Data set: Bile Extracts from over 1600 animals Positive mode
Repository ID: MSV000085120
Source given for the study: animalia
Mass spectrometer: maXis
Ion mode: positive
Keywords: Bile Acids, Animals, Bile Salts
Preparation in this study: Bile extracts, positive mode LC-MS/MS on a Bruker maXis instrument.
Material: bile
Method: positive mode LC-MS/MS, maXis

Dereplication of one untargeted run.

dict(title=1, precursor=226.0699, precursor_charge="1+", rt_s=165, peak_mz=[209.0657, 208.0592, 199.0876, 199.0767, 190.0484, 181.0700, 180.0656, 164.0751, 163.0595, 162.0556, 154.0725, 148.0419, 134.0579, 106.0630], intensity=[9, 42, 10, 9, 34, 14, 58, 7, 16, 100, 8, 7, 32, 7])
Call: Likely formula C10H11NO5 ([M+H]+, ion C10H12NO5+).
Annotated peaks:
- 106.0630 C7H8N+ (C3H4O5 lost)
- 134.0579 C8H8NO+ (C2H4O4 lost)
- 162.0556 C9H8NO2+ (CH2O2 + H2O lost)
- 180.0656 C9H10NO3+ (CH2O2 lost)
- 190.0484 C10H8NO3+ (2 H2O lost)
- 208.0592 C10H10NO4+ (H2O lost)

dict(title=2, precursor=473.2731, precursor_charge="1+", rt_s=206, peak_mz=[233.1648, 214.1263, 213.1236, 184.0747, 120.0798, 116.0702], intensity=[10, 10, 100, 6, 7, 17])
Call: Composition C25H37N4O5+; not identified further. Likely class: Polypeptides.
Annotated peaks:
- 116.0702 C5H10NO2+
- 120.0798 C8H10N+
- 184.0747 C12H10NO+
- 213.1236 C10H17N2O3+
- 233.1648 C14H21N2O+

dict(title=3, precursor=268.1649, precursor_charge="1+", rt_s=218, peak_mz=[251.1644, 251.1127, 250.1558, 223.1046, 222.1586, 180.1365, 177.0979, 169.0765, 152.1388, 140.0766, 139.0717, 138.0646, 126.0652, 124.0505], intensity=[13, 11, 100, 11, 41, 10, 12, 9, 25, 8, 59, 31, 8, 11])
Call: Likely formula C13H21N3O3 ([M+H]+, ion C13H22N3O3+). Likely class: Carboxylic acids and derivatives.
Annotated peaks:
- 124.0505 C5H6N3O+ (C8H16O2 lost)
- 126.0652 C5H8N3O+ (C8H14O2 lost)
- 138.0646 C6H8N3O+ (C7H14O2 lost)
- 169.0765 C11H9N2+ (C2H13NO3 lost)
- 180.1365 C11H18NO+ (C2H4N2O2 lost)
- 222.1586 C12H20N3O+ (CH2O2 lost)
- 223.1046 C11H15N2O3+ (C2H7N lost)
- 250.1558 C13H20N3O2+ (H2O lost)

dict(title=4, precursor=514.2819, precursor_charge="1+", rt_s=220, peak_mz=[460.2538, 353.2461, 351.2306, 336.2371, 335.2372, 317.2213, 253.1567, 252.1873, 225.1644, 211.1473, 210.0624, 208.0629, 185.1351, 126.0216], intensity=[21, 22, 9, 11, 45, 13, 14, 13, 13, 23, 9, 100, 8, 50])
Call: Level 3: related to the [M+H]+ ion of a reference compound, CC(CCC(=O)NCCS(=O)(=O)O)C1C(O)CC2C3C(O)CC4CC(O)CCC4(C)C3CCC21C, with -H2 (-2.0157 Da). Likely C26H43NO7S, observed as [M+H]+. The formula is firmer than the structure.
Annotated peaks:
- 126.0216 C2H8NO3S+
- 185.1351 C11H21S+
- 208.0629 C7H14NO4S+
- 211.1473 C16H19+
- 317.2213 C24H29+ (C2H15NO7S lost)
- 460.2538 C26H38NO4S+ (3 H2O lost)

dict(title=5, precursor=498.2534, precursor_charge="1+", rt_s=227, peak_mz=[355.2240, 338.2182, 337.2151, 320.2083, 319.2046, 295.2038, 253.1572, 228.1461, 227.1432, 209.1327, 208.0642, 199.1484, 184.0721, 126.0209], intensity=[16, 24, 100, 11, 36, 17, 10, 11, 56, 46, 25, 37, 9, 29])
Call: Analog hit: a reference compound | CC(CCC(=O)NCCS(=O)(=O)O)C1CCC2C3C(O)CC4CC(=O)CCC4(C)C3CC(O)C12C | [M+H-H2O]+ | delta +1.9793 | +O -CH2. That gives C25H40NO7S+. The formula is firmer than the structure.
Annotated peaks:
- 126.0209 C2H8NO3S+
- 208.0642 C7H14NO4S+
- 253.1572 C18H21O+
- 295.2038 C21H27O+
- 355.2240 C23H31O3+ (C2H9NO4S lost)

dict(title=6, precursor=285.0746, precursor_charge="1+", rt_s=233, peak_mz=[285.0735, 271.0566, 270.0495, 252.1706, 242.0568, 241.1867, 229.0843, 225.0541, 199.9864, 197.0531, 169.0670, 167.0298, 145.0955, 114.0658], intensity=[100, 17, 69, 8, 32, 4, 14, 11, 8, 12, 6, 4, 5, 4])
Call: Likely formula C16H12O5 ([M+H]+, ion C16H13O5+).
Annotated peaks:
- 225.0541 C14H9O3+ (C2H4O2 lost)
- 229.0843 C14H13O3+ (C2O2 lost)
- 271.0566 C15H11O5+ (CH2 lost)
- 285.0735 C16H13O5+ precursor

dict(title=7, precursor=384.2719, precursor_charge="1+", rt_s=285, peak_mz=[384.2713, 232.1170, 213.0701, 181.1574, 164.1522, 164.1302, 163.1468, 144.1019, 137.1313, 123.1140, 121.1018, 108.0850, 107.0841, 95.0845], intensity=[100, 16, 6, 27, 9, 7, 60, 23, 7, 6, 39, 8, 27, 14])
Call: Composition C21H38NO5+; not identified further.
Annotated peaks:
- 95.0845 C7H11+
- 107.0841 C8H11+
- 121.1018 C9H13+
- 137.1313 C10H17+
- 144.1019 C7H14NO2+
- 163.1468 C12H19+
- 181.1574 C12H21O+
- 232.1170 C10H18NO5+ (C11H20 lost)
- 384.2713 C21H38NO5+ precursor

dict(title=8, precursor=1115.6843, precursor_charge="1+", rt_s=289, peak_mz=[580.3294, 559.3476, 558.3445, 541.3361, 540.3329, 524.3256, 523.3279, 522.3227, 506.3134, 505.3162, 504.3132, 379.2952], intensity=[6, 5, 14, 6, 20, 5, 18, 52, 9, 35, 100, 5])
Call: Composition C58H103N2O14S2+; not identified further.
Candidates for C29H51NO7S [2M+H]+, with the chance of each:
- 30% CC(CCCC(C)C1CCC2C3C(O)CC4CC(O)CCC4(C)C3CC(O)C12C)C(=O)NCCS(=O)(=O)O
- 4% CC(CCCC(C)C1CCC2C3C(O)CC4CC(O)CC(O)C4(C)C3CCC12C)C(=O)NCCS(=O)(=O)O
- 66% not listed
